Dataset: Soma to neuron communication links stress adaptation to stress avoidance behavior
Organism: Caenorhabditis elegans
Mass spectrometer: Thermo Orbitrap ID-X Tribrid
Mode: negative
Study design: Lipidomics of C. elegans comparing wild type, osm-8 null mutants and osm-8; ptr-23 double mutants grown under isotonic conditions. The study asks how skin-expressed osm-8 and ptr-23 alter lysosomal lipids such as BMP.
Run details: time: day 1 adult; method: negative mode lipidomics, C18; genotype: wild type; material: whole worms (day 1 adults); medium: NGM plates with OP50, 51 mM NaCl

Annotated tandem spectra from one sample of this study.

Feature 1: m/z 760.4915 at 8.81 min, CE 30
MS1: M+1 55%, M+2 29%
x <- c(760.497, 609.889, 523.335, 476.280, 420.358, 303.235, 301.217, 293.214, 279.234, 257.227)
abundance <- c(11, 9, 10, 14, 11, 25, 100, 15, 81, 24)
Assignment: Ion C43H71NO8P-, likely [M-H]- of C43H72NO8P; structure open. Likely class: Glycerophospholipids.
Peaks: m/z 257.227 C19H29-; m/z 301.217 C20H29O2-; m/z 523.335 C33H48O3P-; m/z 760.497 C43H71NO8P- (precursor)

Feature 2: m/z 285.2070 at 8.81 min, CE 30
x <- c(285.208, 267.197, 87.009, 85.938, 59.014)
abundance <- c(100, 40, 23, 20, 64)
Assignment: Composition C16H29O4-; not identified further.
Peaks: m/z 59.014 C2H3O2-; m/z 87.009 C3H3O3-; m/z 267.197 C16H27O3- loss of H2O; m/z 285.208 C16H29O4- (precursor)

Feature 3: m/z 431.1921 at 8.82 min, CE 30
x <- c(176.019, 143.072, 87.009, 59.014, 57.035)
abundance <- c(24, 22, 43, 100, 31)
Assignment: Composition C20H31O10-; not identified further.
Peaks: m/z 57.035 C3H5O-; m/z 59.014 C2H3O2-; m/z 87.009 C3H3O3-; m/z 143.072 C7H11O3-

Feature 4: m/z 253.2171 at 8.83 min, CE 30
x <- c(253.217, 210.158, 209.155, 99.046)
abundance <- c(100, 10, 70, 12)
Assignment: Composition C16H29O2-; not identified further. Possibly formed in the source.
Peaks: m/z 99.046 C5H7O2-; m/z 209.155 C13H21O2- loss of C3H8; m/z 253.217 C16H29O2- (precursor)

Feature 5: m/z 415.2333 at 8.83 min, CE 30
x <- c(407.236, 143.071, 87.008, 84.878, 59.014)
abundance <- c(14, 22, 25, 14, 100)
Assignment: Composition C21H35O8-; not identified further.
Peaks: m/z 59.014 C2H3O2-; m/z 87.008 C3H3O3-; m/z 143.071 C7H11O3-

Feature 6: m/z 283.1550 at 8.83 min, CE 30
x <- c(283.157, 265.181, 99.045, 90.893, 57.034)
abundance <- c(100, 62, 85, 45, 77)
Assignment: Composition C15H23O5-; not identified further.
Peaks: m/z 57.034 C3H5O-; m/z 99.045 C5H7O2-; m/z 283.157 C15H23O5- (precursor)

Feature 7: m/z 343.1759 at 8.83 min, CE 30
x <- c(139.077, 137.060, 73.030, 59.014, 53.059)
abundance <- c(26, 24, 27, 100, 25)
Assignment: Composition C17H27O7-; not identified further.
Peaks: m/z 59.014 C2H3O2-; m/z 73.030 C3H5O2-; m/z 137.060 C8H9O2-

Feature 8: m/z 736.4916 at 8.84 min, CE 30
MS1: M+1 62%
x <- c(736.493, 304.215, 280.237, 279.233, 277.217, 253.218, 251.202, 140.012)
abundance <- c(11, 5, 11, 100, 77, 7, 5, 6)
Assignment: [M-H]- of PE 18:2_18:3, C41H72NO8P (rule-based lipid annotation).
Peaks: m/z 140.012 C2H7NO4P-; m/z 251.202 C16H27O2-; m/z 253.218 C16H29O2-; m/z 277.217 C18H29O2-; m/z 279.233 C18H31O2-; m/z 736.493 C41H71NO8P- (precursor)

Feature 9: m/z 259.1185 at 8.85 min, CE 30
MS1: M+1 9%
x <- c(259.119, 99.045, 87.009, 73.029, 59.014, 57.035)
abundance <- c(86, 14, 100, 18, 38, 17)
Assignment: Composition C12H19O6-; not identified further.
Peaks: m/z 57.035 C3H5O-; m/z 59.014 C2H3O2-; m/z 73.029 C3H5O2-; m/z 87.009 C3H3O3-; m/z 99.045 C5H7O2-; m/z 259.119 C12H19O6- (precursor)

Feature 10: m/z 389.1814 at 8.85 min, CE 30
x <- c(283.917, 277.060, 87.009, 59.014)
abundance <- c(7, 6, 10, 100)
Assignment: Composition C18H29O9-; not identified further.
Peaks: m/z 59.014 C2H3O2-; m/z 87.009 C3H3O3-

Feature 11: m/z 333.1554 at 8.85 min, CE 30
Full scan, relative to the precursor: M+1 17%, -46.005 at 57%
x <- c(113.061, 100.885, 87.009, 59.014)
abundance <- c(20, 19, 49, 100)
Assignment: Composition C15H25O8-; not identified further.
Peaks: m/z 59.014 C2H3O2-; m/z 87.009 C3H3O3-; m/z 113.061 C6H9O2-

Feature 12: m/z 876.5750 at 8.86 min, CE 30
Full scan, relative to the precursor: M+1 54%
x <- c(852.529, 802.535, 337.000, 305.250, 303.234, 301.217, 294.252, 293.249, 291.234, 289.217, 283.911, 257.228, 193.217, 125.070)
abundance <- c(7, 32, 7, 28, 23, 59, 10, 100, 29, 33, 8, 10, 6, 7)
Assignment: Lipid: PC 39:7 (C47H80NO8P, [M+CH3COO]-).
Peaks: m/z 257.228 C19H29-; m/z 289.217 C19H29O2-; m/z 291.234 C19H31O2-; m/z 293.249 C19H33O2-; m/z 301.217 C20H29O2-
